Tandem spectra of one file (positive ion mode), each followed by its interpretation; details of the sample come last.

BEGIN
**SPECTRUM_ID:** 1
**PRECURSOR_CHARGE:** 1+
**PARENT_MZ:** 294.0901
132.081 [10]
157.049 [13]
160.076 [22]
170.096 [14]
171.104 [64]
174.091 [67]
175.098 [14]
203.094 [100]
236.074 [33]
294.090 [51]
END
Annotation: Ion C13H16N3O3S+, likely [M+H]+ of C13H15N3O3S; structure open. (p = 0.97). RT 59 s.
Candidates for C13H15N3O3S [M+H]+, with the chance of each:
  CN(C)c1cccc2c(S(=O)(=O)NNC=O)cccc12 (in silico), p=0.13
  other, p=0.87
Assigned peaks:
  294.090 C13H16N3O3S+ precursor
  236.074 C12H14NO2S+ loss of CH2N2O
  160.076 C10H10NO+
  132.081 C9H10N+

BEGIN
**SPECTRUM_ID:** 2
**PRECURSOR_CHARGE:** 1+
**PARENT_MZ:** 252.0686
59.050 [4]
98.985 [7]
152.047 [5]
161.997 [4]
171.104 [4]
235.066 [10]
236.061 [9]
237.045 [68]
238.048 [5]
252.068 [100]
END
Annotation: Ion C12H14NO3S+, likely [M+H]+ of C12H13NO3S; structure open. Likely class: Naphthalenes. (p = 0.98). RT 65 s.
Candidates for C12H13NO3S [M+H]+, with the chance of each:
  Dansyl acid, CN(C)c1cccc2c(S(=O)(=O)O)cccc12, p=0.27
  5-(dimethylamino)-2-naphthalenesulfonic acid, CN(C)c1cccc2cc(S(=O)(=O)O)ccc12, p=0.03
  other, p=0.70
Assigned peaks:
  252.068 C12H14NO3S+ precursor
  59.050 C3H7O+

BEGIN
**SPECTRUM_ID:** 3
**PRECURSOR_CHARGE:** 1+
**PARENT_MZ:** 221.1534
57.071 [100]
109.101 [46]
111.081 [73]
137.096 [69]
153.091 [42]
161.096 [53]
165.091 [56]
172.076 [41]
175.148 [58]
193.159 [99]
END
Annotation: The ion is C14H21O2+. (p = 1.00). RT 75 s.
Assigned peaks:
  193.159 C13H21O+ loss of CO
  175.148 C13H19+ loss of CH2O2
  165.091 C10H13O2+ loss of C4H8
  161.096 C11H13O+ loss of C3H8O
  153.091 C9H13O2+ loss of C5H8
  137.096 C9H13O+ loss of C5H8O
  111.081 C7H11O+
  109.101 C8H13+
  57.071 C4H9+

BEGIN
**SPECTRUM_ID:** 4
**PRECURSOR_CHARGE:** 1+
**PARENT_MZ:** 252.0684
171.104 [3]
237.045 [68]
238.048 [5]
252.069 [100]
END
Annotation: Ion C12H14NO3S+, likely [M+H]+ of C12H13NO3S; structure open. (p = 0.99). RT 113 s.
Candidates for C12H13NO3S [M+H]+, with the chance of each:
  Dansyl acid, CN(C)c1cccc2c(S(=O)(=O)O)cccc12, p=0.32
  5-(dimethylamino)-2-naphthalenesulfonic acid, CN(C)c1cccc2cc(S(=O)(=O)O)ccc12, p=0.03
  other, p=0.65

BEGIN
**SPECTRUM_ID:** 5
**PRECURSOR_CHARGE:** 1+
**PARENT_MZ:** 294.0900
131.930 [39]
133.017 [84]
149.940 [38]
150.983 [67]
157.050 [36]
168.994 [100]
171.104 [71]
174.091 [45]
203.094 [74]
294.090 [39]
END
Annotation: Ion C13H16N3O3S+, likely [M+H]+ of C13H15N3O3S; structure open. Likely class: Naphthalenes. (p = 0.98). RT 213 s.

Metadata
Source given for the study: environmental samples
Method: carbonyl derivatization
Study: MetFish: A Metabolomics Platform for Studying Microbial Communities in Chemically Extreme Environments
